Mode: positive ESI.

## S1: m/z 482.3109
410.270 Th, 1000 (C26H36NO3+ (loss of H8O4))
335.237 Th, 838 (C24H31O+)
428.280 Th, 739 (C26H38NO4+ (loss of 3 H2O))
446.291 Th, 322 (C26H40NO5+ (loss of 2 H2O))
429.283 Th, 245
336.241 Th, 242
202.078 Th, 241
464.302 Th, 240 (C26H42NO6+ (loss of H2O))
317.227 Th, 238 (C24H29+)
411.272 Th, 200
353.248 Th, 191 (C24H33O2+)
227.143 Th, 126 (C16H19O+)
482.313 Th, 119 (C26H44NO7+ (precursor))
253.158 Th, 113 (C18H21O+)
465.310 Th, 100
447.289 Th, 91
359.160 Th, 87
180.102 Th, 84 (C10H14NO2+)
Which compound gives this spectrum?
The ion is best explained as C26H44NO7+. RT = 840 s Energy setting: 25.

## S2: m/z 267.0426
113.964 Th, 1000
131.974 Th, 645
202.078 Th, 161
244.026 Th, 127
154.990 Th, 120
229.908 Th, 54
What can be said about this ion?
No confident match or formula. RT = 842 s Energy setting: 25.

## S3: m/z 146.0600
118.065 Th, 1000 (C8H8N+ (loss of CO))
146.060 Th, 365 (C9H8NO+ (precursor))
91.054 Th, 150 (C7H7+ (loss of C2HNO))
117.057 Th, 45
Identity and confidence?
Ion formula C9H8NO+; adduct and structure open. RT = 850 s Energy setting: 25.

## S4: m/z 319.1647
166.086 Th, 1000 (C9H12NO2+)
148.076 Th, 787 (C9H10NO+)
194.081 Th, 610 (C10H12NO3+)
273.160 Th, 387 (C16H21N2O2+ (loss of CH2O2))
301.155 Th, 348 (C17H21N2O3+ (loss of H2O))
319.165 Th, 160 (C17H23N2O4+ (precursor))
291.170 Th, 69 (C16H23N2O3+ (loss of CO))
167.090 Th, 63
259.144 Th, 55 (C15H19N2O2+ (loss of C2H4O2))
302.158 Th, 53
195.085 Th, 46
274.163 Th, 43
149.079 Th, 41
231.149 Th, 41 (C14H19N2O+ (loss of C3H4O3))
176.070 Th, 41 (C10H10NO2+)
124.076 Th, 35
283.144 Th, 20
Annotation?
C17H23N2O4+; most likely C17H22N2O4 as [M+H]+. No structure assigned. RT = 852 s Energy setting: 25.

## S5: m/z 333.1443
301.118 Th, 1000 (C16H17N2O4+ (loss of CH4O))
255.113 Th, 882 (C15H15N2O2+ (loss of C2H6O3))
283.108 Th, 828 (C16H15N2O3+ (loss of CH6O2))
241.097 Th, 573 (C14H13N2O2+ (loss of C3H8O3))
302.122 Th, 156
256.116 Th, 136
284.111 Th, 131
229.097 Th, 90 (C13H13N2O2+)
226.074 Th, 85
202.078 Th, 76
227.118 Th, 70 (C14H15N2O+)
240.089 Th, 62
242.100 Th, 47
301.098 Th, 45
213.102 Th, 34
98.984 Th, 32
273.206 Th, 30
84.866 Th, 28
What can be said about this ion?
C17H21N2O5+; most likely C17H20N2O5 as [M+H]+. No structure assigned. RT = 855 s Energy setting: 25.

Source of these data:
Organism: Homo sapiens
Mass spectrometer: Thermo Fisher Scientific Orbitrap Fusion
Material: infant stool
Extract: methanol
Clinical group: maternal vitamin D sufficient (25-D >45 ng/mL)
Sample: sample source: Infant Stool MS Ionization; vitamin d status: High; chromatography: Reversed phase; Phenomenex Luna C18 (100 mm x 1 mm, 3-micron, 100 angstrom Pore)
Dataset: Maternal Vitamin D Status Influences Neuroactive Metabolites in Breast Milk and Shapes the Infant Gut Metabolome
